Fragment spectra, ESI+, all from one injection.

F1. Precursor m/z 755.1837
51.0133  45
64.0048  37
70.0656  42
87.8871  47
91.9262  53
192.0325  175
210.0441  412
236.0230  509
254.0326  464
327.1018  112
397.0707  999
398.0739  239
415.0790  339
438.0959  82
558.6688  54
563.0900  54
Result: No annotation. Eluted at 1.4 min.

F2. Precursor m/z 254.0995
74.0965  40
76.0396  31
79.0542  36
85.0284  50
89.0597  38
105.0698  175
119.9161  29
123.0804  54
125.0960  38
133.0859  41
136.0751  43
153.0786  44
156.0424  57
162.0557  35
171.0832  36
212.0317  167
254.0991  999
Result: Likely formula C10H17NO5 ([M+Na]+, ion C10H17NNaO5+). Likely class: Carboxylic acids and derivatives. This ion alone may not settle the call. (p = 0.91). Eluted at 1.4 min.
Peaks: 74.0965 C4H12N+ | 76.0396 C2H6NO2+ | 79.0542 C6H7+ | 85.0284 C4H5O2+ | 89.0597 C4H9O2+ | 105.0698 C8H9+ | 123.0804 C8H11O+ | 125.0960 C8H13O+ | 133.0859 C6H13O3+ | 136.0751 C8H10NO+ | 153.0786 C8H11NO2+• | 162.0557 C9H8NO2+ (CH9NaO3 lost) | 254.0991 precursor

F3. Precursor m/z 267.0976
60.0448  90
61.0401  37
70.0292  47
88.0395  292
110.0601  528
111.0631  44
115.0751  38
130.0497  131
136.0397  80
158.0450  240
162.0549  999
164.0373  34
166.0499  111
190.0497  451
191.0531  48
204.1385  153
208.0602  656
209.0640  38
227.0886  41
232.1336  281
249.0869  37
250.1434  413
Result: [M+H]+ of C12H14N2O5; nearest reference CC(=O)NC(CC(=O)c1cccc(O)c1N)C(=O)O, or a close isomer. Eluted at 1.4 min.
Peaks: 60.0448 C2H6NO+ | 70.0292 C3H4NO+ | 88.0395 C3H6NO2+ | 110.0601 C6H8NO+ | 130.0497 C5H8NO3+ | 136.0397 C7H6NO2+ | 158.0450 C6H8NO4+ | 162.0549 C9H8NO2+ | 166.0499 C8H8NO3+ | 190.0497 C10H8NO3+ (C2H7NO2 lost) | 208.0602 C10H10NO4+ (C2H5NO lost) | 249.0869 C12H13N2O4+ (H2O lost)

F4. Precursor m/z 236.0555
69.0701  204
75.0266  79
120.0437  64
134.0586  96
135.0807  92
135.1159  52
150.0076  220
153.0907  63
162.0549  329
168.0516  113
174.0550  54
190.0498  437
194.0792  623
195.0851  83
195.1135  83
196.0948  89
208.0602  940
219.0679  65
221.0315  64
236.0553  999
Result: Likely formula C11H9NO5 ([M+H]+, ion C11H10NO5+). (p = 0.93). Eluted at 1.4 min.
Peaks: 120.0437 C7H6NO+ | 162.0549 C9H8NO2+ (C2H2O3 lost) | 174.0550 C10H8NO2+ (CH2O3 lost) | 190.0498 C10H8NO3+ (CH2O2 lost) | 208.0602 C10H10NO4+ (CO lost) | 236.0553 precursor

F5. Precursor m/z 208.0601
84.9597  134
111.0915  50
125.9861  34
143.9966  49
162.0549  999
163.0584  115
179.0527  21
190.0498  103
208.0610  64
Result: Likely formula C10H9NO4 ([M+H]+, ion C10H10NO4+). (p = 0.90). Eluted at 1.5 min.
Peaks: 162.0549 C9H8NO2+ (CH2O2 lost) | 190.0498 C10H8NO3+ (H2O lost) | 208.0610 precursor

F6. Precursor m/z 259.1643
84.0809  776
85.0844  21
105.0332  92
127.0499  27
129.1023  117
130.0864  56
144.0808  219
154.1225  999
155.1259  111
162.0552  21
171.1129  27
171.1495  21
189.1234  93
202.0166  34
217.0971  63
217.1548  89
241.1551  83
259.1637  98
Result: Likely formula C12H22N2O4 ([M+H]+, ion C12H23N2O4+). Likely class: Carboxylic acids and derivatives. (p = 0.98). Eluted at 1.5 min.
Peaks: 84.0809 C5H10N+ | 105.0332 C7H5O+ | 129.1023 C6H13N2O+ | 130.0864 C6H12NO2+ | 144.0808 C10H10N+ | 154.1225 C9H16NO+ | 189.1234 C8H17N2O3+ (C4H6O lost) | 217.1548 C10H21N2O3+ (C2H2O lost) | 241.1551 C12H21N2O3+ (H2O lost) | 259.1637 precursor
Chance of each structure for C12H22N2O4 [M+H]+: CCCC(=O)NCCCCC(NC(C)=O)C(=O)O (in silico) 0.20 | something else 0.80

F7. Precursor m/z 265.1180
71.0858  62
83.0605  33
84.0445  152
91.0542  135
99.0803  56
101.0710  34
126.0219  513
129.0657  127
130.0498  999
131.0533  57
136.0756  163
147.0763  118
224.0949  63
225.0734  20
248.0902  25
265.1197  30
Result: [M+H]+ of C13H16N2O4. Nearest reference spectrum Phenylacetylglutamine, NC(=O)CCC(NC(=O)Cc1ccccc1)C(=O)O; the fit is partial, so an isomer is as likely. (Organic acids and derivatives > Carboxylic acids and derivatives). Eluted at 1.5 min.
Peaks: 83.0605 C4H7N2+ | 84.0445 C4H6NO+ | 91.0542 C7H7+ | 101.0710 C4H9N2O+ | 129.0657 C5H9N2O2+ | 130.0498 C5H8NO3+ | 136.0756 C8H10NO+ | 147.0763 C5H11N2O3+ | 265.1197 precursor

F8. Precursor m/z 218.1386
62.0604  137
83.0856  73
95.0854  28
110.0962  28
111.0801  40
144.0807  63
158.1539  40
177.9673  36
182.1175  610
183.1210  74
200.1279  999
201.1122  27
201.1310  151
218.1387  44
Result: Ion formula C10H20NO4+; adduct and structure open. (p = 1.00). Eluted at 1.5 min.
Peaks: 62.0604 C2H8NO+ | 83.0856 C6H11+ | 111.0801 C7H11O+ | 182.1175 C10H16NO2+ (2 H2O lost) | 200.1279 C10H18NO3+ (H2O lost) | 218.1387 precursor

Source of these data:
Organism: Rattus norvegicus
Mass spectrometer: Q Exactive
Preparation in this study: Thermo Q Exactive, C18 reversed-phase UHPLC, positive polarity LC-MS/MS, 5 uL injection.
Material: urine
Method: C18 RP-UHPLC, Q Exactive, positive mode
Keywords: Urine, Plasma, metabolomics
